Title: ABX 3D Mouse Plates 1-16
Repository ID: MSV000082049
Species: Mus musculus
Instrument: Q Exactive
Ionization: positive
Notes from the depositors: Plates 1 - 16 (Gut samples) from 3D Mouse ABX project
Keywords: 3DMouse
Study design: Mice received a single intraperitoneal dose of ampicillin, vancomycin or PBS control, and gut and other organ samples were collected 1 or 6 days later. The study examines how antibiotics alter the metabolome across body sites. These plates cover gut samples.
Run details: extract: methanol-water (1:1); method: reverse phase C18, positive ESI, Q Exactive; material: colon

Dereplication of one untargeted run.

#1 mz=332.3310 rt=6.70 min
- >30%: 332.3316 [C23H42N+ precursor]	91.0544 [C7H7+]
- 5-30%: 240.2694 [C16H34N+]	58.0656 [C3H8N+]	183.1522
- <5%: 90.0952
Call: [M]+ of C23H42N: Benzyl-dimethyl-tetradecylammonium, CCCCCCCCCCCCCC[N+](C)(C)Cc1ccccc1, or an isomer much like it. Likely class: Benzene and substituted derivatives. Confidence 0.96.
Candidates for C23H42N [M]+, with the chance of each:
  Benzyl-dimethyl-tetradecylammonium, CCCCCCCCCCCCCC[N+](C)(C)Cc1ccccc1: 0.96
  something else: 0.04

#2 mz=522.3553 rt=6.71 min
- >30%: 184.0735 [C5H15NO4P+]	104.1071 [C5H14NO+]
- 5-30%: 86.0966 [C5H12N+]	522.3556 [C26H53NO7P+ precursor]	125.0000 [C2H6O4P+]	60.0813 [C3H10N+]
- <5%: 504.3464 [C26H51NO6P+]	185.0768	105.1102
Call: Fragments are those of a lysophosphatidylcholine. Mass fits LPC 18:1, C26H52NO7P, as [M+H]+.

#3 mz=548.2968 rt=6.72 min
- >30%: 184.0736	104.1071 [C5H14NO+]	461.2644 [C21H43NaO7P+]
- 5-30%: 86.0966 [C5H12N+]	341.3061 [C21H41O3+]	207.9982 [C3H8NNaO6P+]	443.2534 [C21H41NaO6P+]	120.9662	548.2956 [C24H48NNaO9P+ precursor]	125.0002	146.9819 [C2H5NaO4P+]	71.0859 [C5H11+]	195.0030 [C3H9NaO6P+]	60.0813 [C3H10N+]	57.0703 [C4H9+]
- <5%: 342.3096	95.0857 [C7H11+]	488.2840	176.9926	530.3629	110.0215	81.0701
Call: Ion formula C24H48NNaO9P+; adduct and structure open. Likely class: Glycerophospholipids. Confidence 0.93.

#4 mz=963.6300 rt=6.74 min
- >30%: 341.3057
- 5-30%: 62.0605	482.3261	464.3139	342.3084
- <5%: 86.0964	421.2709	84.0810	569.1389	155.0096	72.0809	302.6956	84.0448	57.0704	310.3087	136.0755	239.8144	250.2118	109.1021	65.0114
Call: No annotation.

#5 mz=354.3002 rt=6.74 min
- >30%: 354.3008 [C21H40NO3+ precursor]
- 5-30%: 308.2950 [C20H38NO+]	280.3000 [C19H38N+]
- <5%: 98.0968 [C6H12N+]	82.8690
Call: Ion formula C21H40NO3+; adduct and structure open. Likely class: Carboxylic acids and derivatives. Confidence 1.00.

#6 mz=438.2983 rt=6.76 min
- >30%: 266.2845 [C18H36N+]	284.2951 [C18H38NO+]
- 5-30%: 420.2871 [C21H43NO5P+]	438.2988 [C21H45NO6P+ precursor]	84.0810 [C5H10N+]	155.0100 [C3H8O5P+]
- <5%: 364.2592	83.0856 [C6H11+]	164.8620	376.9798	98.9844 [H4O4P+]
Call: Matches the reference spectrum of LPE O-16:1: C21H44NO6P, ion [M+H]+. Double-bond position and branching are not determined. (ether lysophosphatidylethanolamine)

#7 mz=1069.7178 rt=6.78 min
- >30%: 104.1071 [C5H14NO+]
- 5-30%: 487.2798	546.3538	86.0966 [C5H12N+]	146.9820 [C2H5NaO4P+]	341.3057
- <5%: 105.1102	488.2842
Call: Ion formula C52H108N2NaO14P2+; adduct and structure open. Likely class: Glycerophospholipids. Confidence 0.99.

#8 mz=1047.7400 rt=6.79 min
- >30%: 104.1071 [C5H14NO+]	184.0736 [C5H15NO4P+]	524.3730
- 5-30%: 86.0966 [C5H12N+]
- <5%: 506.3582	60.0812	125.0001
Call: Ion formula C52H109N2O14P2+; adduct and structure open. Likely class: Glycerophospholipids. Confidence 0.99.

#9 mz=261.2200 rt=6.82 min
- >30%: 261.2216 [C18H29O+ precursor]	93.0699 [C7H9+]	121.1013 [C9H13+]	135.1169 [C10H15+]	107.0856 [C8H11+]	95.0856 [C7H11+]	243.2112 [C18H27+]	81.0701 [C6H9+]
- 5-30%: 149.1327 [C11H17+]	67.0545 [C5H7+]	147.1170 [C11H15+]	79.0544 [C6H7+]	163.1485 [C12H19+]	145.1013 [C11H13+]	109.1015 [C8H13+]	131.0855 [C10H11+]	173.1329 [C13H17+]	161.1324 [C12H17+]	105.0700 [C8H9+]	91.0544 [C7H7+]	133.1015 [C10H13+]	83.0859 [C6H11+]
Call: Ion formula C18H29O+; adduct and structure open. Confidence 1.00.

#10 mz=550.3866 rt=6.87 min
- >30%: 184.0735 [C5H15NO4P+]	104.1071 [C5H14NO+]
- 5-30%: 86.0966 [C5H12N+]	124.9999 [C2H6O4P+]	550.3835 [C28H57NO7P+ precursor]
- <5%: 60.0814 [C3H10N+]	532.3727	185.0769
Call: Fragments are those of a lysophosphatidylcholine. Mass fits LPC 20:1, C28H56NO7P, as [M+H]+.

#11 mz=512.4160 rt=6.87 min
- >30%: 89.0598 [C4H9O2+]	133.0861 [C6H13O3+]
- 5-30%: 327.2019 [C14H31O8+]	177.1125 [C8H17O4+]
- <5%: 107.0704	104.1069	239.1499	87.0442	327.2894	90.0635
Call: Ion C26H58NO8+, likely [M+NH4]+ of C26H54O8; structure open. Likely class: Organooxygen compounds. Confidence 0.96.
Candidates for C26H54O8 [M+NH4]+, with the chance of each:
  Dodecylheptaglycol, CCCCCCCCCCCCOCCOCCOCCOCCOCCOCCOCCO: 0.30
  CCCCCCCCCCC(C)OCCOCCOCCOCCOCCOCCOCCO (in silico): 0.05
  something else: 0.65

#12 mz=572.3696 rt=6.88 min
- >30%: 104.1071 [C5H14NO+]
- 5-30%: 513.2951 [C25H47NaO7P+]	146.9821 [C2H5NaO4P+]	86.0966 [C5H12N+]	572.3676 [C28H56NNaO7P+ precursor]
- <5%: 184.0734	367.3199	514.3010
Call: Ion C28H56NNaO7P+, likely [M+Na]+ of C28H56NO7P; structure open. Likely class: Glycerophospholipids. Confidence 0.99.
